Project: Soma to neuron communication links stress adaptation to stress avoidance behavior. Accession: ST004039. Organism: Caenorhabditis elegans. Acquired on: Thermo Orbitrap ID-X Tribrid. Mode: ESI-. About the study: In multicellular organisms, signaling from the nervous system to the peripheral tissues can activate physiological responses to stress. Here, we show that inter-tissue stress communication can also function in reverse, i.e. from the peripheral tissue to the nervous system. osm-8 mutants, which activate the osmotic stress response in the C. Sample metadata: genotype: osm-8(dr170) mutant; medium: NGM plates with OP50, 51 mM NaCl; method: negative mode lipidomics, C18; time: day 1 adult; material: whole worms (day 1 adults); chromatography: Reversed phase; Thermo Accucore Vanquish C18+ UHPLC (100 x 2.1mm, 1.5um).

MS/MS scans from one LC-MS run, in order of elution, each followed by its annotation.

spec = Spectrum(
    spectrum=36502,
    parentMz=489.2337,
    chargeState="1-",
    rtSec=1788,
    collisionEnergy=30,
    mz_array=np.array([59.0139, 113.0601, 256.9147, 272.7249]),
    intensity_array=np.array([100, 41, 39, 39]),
    assignment=["C2H3O2-", "C6H9O2-", "", ""]
)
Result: Ion formula C23H37O11-; adduct and structure open. Another ion of the same compound would help confirm this. Estimated probability 0.91.

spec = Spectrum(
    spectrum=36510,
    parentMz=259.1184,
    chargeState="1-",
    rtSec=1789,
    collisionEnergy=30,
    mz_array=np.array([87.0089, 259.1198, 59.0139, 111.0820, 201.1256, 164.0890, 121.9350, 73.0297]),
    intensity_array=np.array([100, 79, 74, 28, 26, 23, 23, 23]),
    assignment=["C3H3O3-", "precursor", "C2H3O2-", "C7H11O-", "", "", "", "C3H5O2-"]
)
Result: Ion formula C12H19O6-; adduct and structure open. Estimated probability 0.99.

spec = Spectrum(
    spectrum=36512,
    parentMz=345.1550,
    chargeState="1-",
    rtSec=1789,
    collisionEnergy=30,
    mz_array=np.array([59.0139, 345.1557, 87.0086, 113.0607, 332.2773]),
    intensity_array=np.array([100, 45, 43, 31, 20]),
    assignment=["C2H3O2-", "precursor", "C3H3O3-", "C6H9O2-", ""]
)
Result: Ion formula C16H25O8-; adduct and structure open. Estimated probability 0.97.

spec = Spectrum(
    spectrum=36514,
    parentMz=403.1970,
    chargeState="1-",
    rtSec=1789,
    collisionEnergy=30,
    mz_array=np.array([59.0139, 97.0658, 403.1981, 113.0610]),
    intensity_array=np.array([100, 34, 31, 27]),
    assignment=["C2H3O2-", "C6H9O-", "precursor", "C6H9O2-"]
)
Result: Ion formula C19H31O9-; adduct and structure open. Estimated probability 0.99.

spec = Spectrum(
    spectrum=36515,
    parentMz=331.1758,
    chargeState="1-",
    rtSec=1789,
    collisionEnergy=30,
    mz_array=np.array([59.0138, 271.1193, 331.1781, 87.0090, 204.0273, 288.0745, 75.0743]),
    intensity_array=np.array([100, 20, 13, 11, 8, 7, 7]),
    assignment=["C2H3O2-", "C13H19O6- loss of C3H8O", "precursor", "C3H3O3-", "", "", ""]
)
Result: Ion formula C16H27O7-; adduct and structure open. Estimated probability 0.98.

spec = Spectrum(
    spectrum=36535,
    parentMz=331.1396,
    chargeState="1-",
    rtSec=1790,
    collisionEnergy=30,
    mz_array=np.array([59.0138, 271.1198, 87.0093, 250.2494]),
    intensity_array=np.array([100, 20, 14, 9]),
    assignment=["C2H3O2-", "", "C3H3O3-", ""]
)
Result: Ion formula C15H23O8-; adduct and structure open. Estimated probability 0.99.

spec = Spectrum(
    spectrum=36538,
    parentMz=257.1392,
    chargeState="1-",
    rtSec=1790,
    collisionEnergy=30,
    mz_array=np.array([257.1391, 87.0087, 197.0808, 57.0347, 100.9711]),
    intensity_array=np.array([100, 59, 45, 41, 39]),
    assignment=["precursor", "C3H3O3-", "", "C3H5O-", ""]
)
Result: Ion formula C13H21O5-; adduct and structure open. Estimated probability 0.96.

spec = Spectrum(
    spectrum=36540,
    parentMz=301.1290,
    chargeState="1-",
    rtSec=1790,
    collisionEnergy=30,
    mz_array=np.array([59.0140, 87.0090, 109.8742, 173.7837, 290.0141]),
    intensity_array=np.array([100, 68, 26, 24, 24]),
    assignment=["C2H3O2-", "C3H3O3-", "", "", ""]
)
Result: Ion formula C14H21O7-; adduct and structure open. Estimated probability 0.92.

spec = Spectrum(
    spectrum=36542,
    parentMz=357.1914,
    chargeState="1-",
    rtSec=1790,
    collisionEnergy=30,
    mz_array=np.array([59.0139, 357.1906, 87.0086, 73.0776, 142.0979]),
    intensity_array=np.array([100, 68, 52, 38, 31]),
    assignment=["C2H3O2-", "precursor", "C3H3O3-", "", ""]
)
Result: Ion formula C18H29O7-; adduct and structure open. Estimated probability 0.94.

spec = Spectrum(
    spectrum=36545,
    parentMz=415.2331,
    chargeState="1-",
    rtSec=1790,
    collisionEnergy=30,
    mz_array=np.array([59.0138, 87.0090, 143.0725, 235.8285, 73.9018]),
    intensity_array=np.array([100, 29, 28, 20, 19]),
    assignment=["C2H3O2-", "C3H3O3-", "", "", ""]
)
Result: Ion formula C21H35O8-; adduct and structure open. Estimated probability 0.93.

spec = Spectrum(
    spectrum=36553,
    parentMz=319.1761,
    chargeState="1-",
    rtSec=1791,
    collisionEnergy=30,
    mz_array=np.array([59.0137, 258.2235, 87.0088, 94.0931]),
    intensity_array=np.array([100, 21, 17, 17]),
    assignment=["C2H3O2-", "", "C3H3O3-", ""]
)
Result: Ion formula C15H27O7-; adduct and structure open. Estimated probability 0.91.

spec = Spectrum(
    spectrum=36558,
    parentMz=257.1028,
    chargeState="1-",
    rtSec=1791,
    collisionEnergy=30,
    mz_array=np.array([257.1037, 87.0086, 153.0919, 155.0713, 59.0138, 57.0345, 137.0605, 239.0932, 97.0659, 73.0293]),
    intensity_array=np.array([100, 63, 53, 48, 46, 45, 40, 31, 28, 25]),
    assignment=["precursor", "C3H3O3-", "C9H13O2-", "C8H11O3-", "C2H3O2-", "C3H5O-", "C8H9O2-", "C12H15O5- loss of H2O", "C6H9O-", "C3H5O2-"]
)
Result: Ion formula C12H17O6-; adduct and structure open. Estimated probability 0.99.
